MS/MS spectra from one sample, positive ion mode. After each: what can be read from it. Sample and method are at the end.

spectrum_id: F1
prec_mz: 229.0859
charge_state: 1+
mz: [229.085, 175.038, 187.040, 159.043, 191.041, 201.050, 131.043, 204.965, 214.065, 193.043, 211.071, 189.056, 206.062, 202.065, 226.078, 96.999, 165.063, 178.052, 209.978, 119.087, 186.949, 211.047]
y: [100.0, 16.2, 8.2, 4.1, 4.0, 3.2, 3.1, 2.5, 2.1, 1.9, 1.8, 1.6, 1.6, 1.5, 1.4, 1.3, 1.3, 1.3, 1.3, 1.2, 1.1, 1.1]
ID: Ion formula C14H13O3+; adduct and structure open. RT 1.0 min.
Peaks: 159.043: C10H7O2+ (loss of C4H6O); 175.038: C10H7O3+ (loss of C4H6); 187.040: C11H7O3+ (loss of C3H6); 189.056: C11H9O3+ (loss of C3H4); 229.085: precursor

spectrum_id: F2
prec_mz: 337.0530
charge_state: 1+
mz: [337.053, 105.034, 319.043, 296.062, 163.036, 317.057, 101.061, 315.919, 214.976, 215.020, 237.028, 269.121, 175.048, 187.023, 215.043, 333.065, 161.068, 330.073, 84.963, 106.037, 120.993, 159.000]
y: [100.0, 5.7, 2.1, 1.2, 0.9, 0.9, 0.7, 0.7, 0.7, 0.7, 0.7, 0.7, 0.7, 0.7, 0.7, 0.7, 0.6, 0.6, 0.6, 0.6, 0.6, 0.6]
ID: Likely formula C13H14O9 ([M+Na]+, ion C13H14NaO9+). Another ion of the same compound would help confirm this. RT 1.2 min.
Peaks: 101.061: C5H9O2+; 105.034: C7H5O+; 163.036: C7H8NaO3+; 215.020: C8H7O7+; 319.043: C13H12NaO8+ (loss of H2O); 337.053: precursor

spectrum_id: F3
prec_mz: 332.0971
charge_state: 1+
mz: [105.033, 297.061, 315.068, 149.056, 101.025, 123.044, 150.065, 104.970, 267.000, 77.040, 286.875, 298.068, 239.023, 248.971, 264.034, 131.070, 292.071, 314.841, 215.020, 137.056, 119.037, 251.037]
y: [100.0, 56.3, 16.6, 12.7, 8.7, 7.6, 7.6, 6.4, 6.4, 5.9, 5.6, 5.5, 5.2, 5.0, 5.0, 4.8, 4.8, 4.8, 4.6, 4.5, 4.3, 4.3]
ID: Likely formula C13H14O9 ([M+NH4]+, ion C13H18NO9+). RT 1.2 min.
Peaks: 77.040: C6H5+; 105.033: C7H5O+; 123.044: C7H7O2+; 131.070: C6H11O3+; 215.020: C8H7O7+; 251.037: C8H11O9+ (loss of C5H7N); 264.034: C8H10NO9+ (loss of C5H8); 297.061: C13H13O8+ (loss of H2O + NH3); 315.068: C13H15O9+ (loss of NH3)
Candidates for C13H14O9 [M+NH4]+, with the chance of each: 50% 2-benzoyloxy-3,4,5-trihydroxyhexanedioic acid, O=C(OC(C(=O)O)C(O)C(O)C(O)C(=O)O)c1ccccc1; 4% O=C(OC(C(O)C(=O)O)C(O)C(O)C(=O)O)c1ccccc1 (in silico); 46% something else

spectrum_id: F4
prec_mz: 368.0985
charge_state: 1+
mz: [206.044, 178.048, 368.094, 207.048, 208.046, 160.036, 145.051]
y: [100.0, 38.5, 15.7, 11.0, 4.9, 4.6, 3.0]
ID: Likely formula C16H17NO9 ([M+H]+, ion C16H18NO9+). RT 1.2 min.
Peaks: 178.048: C9H8NO3+; 206.044: C10H8NO4+; 368.094: precursor
Candidates for C16H17NO9 [M+H]+, with the chance of each: 19% Xanthurenate-8-O-glucoside, O=C(O)c1cc(O)c2cccc(OC3OC(CO)C(O)C(O)C3O)c2n1; 3% O=C(O)c1cc(OC2OC(CO)C(O)C(O)C2O)c2cccc(O)c2n1; 78% something else

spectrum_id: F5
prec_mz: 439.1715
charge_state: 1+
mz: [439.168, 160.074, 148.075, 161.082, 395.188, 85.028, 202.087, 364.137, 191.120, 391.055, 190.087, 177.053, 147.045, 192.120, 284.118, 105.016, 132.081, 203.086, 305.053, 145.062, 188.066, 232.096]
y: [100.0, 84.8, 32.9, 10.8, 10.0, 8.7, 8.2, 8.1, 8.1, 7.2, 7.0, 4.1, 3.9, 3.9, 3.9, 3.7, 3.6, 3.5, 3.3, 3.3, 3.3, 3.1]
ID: Likely formula C20H26N2O9 ([M+H]+, ion C20H27N2O9+). RT 1.3 min.
Peaks: 85.028: C4H5O2+; 132.081: C9H10N+; 147.045: C9H7O2+; 148.075: C9H10NO+; 160.074: C10H10NO+; 161.082: C7H13O4+; 177.053: C10H9O3+; 190.087: C11H12NO2+; 202.087: C12H12NO2+; 203.086: C16H11+; 364.137: C18H22NO7+ (loss of C2H5NO2); 439.168: precursor
Candidates for C20H26N2O9 [M+H]+, with the chance of each: 18% CNCCc1c[nH]c2ccc(OC3OC(COC(=O)CC(=O)O)C(O)C(O)C3O)cc12 (in silico); 82% something else

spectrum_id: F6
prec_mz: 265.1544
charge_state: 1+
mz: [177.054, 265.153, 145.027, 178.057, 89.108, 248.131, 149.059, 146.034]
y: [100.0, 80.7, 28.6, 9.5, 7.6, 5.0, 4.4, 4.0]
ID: [M+H]+ of Feruloylputrescine (C14H20N2O3); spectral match. COc1cc(C=CC(=O)NCCCCN)ccc1O No standard was run, so an isomer is possible. RT 1.4 min.
Peaks: 89.108: C4H13N2+; 145.027: C9H5O2+; 149.059: C9H9O2+; 177.054: C10H9O3+ feruloyl acylium; 265.153: precursor

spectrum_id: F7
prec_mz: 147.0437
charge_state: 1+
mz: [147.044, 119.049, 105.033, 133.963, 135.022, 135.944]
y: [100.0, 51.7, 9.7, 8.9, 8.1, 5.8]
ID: Ion formula C9H7O2+; adduct and structure open. RT 1.4 min.
Peaks: 105.033: C7H5O+ (loss of C2H2O); 119.049: C8H7O+ (loss of CO); 147.044: precursor

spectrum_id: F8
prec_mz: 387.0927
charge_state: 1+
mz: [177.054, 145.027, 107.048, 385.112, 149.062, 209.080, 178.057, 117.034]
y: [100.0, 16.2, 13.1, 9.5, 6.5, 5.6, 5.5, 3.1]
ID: Likely formula C16H18O11 ([M+H]+, ion C16H19O11+). RT 1.5 min.
Peaks: 107.048: C7H7O+; 145.027: C9H5O2+; 177.054: C10H9O3+; 209.080: C11H13O4+
Candidates for C16H18O11 [M+H]+, with the chance of each: 30% O-Feruloylgalactaric acid, COc1cc(C=CC(=O)OC(C(=O)O)C(O)C(O)C(O)C(=O)O)ccc1O; 70% something else

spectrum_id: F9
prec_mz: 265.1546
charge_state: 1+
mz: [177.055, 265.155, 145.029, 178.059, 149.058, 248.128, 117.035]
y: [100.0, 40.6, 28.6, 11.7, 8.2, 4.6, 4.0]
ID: Feruloylputrescine, C14H20N2O3, [M+H]+, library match (level 2). SMILES COc1cc(C=CC(=O)NCCCCN)ccc1O. Class: Phenylpropanoids and polyketides > Cinnamic acids and derivatives. RT 1.5 min.
Peaks: 145.029: C9H5O2+; 149.058: C9H9O2+; 177.055: C10H9O3+ feruloyl acylium; 248.128: C14H18NO3+ (loss of NH3); 265.155: precursor

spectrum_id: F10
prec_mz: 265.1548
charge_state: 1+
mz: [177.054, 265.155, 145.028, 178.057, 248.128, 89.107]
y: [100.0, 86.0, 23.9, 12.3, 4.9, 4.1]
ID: Level 2: Feruloylputrescine | C14H20N2O3 | [M+H]+ | COc1cc(C=CC(=O)NCCCCN)ccc1O. RT 1.6 min.
Peaks: 89.107: C4H13N2+; 145.028: C9H5O2+; 177.054: C10H9O3+ feruloyl acylium; 248.128: C14H18NO3+ (loss of NH3); 265.155: precursor

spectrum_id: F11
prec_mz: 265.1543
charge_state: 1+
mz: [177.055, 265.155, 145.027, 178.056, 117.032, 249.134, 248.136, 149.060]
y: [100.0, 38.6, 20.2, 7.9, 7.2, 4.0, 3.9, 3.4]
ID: [M+H]+ of C14H20N2O3. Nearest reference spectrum Feruloylputrescine, COc1cc(C=CC(=O)NCCCCN)ccc1O; the fit is partial, so an isomer is as likely. RT 1.6 min.
Peaks: 117.032: C8H5O+; 145.027: C9H5O2+; 149.060: C9H9O2+; 177.055: C10H9O3+ (loss of C4H12N2); 265.155: precursor

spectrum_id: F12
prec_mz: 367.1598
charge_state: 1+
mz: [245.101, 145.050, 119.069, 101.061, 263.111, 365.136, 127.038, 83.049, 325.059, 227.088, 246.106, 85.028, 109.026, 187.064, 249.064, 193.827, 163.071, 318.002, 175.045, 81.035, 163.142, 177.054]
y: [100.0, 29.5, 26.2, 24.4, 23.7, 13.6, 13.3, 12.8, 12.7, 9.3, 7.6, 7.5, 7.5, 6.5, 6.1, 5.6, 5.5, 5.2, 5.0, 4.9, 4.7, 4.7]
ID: Likely formula C15H26O10 ([M+H]+, ion C15H27O10+). RT 1.8 min.
Peaks: 83.049: C5H7O+; 85.028: C4H5O2+; 101.061: C5H9O2+; 119.069: C5H11O3+; 127.038: C6H7O3+; 145.050: C6H9O4+; 177.054: C10H9O3+; 245.101: C11H17O6+; 263.111: C11H19O7+

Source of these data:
Organism or sample type: Citrus sinensis
Instrument: maXis 4G
Preparation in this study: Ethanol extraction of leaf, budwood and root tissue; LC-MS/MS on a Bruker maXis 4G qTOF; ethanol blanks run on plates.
Extract: ethanol
Title: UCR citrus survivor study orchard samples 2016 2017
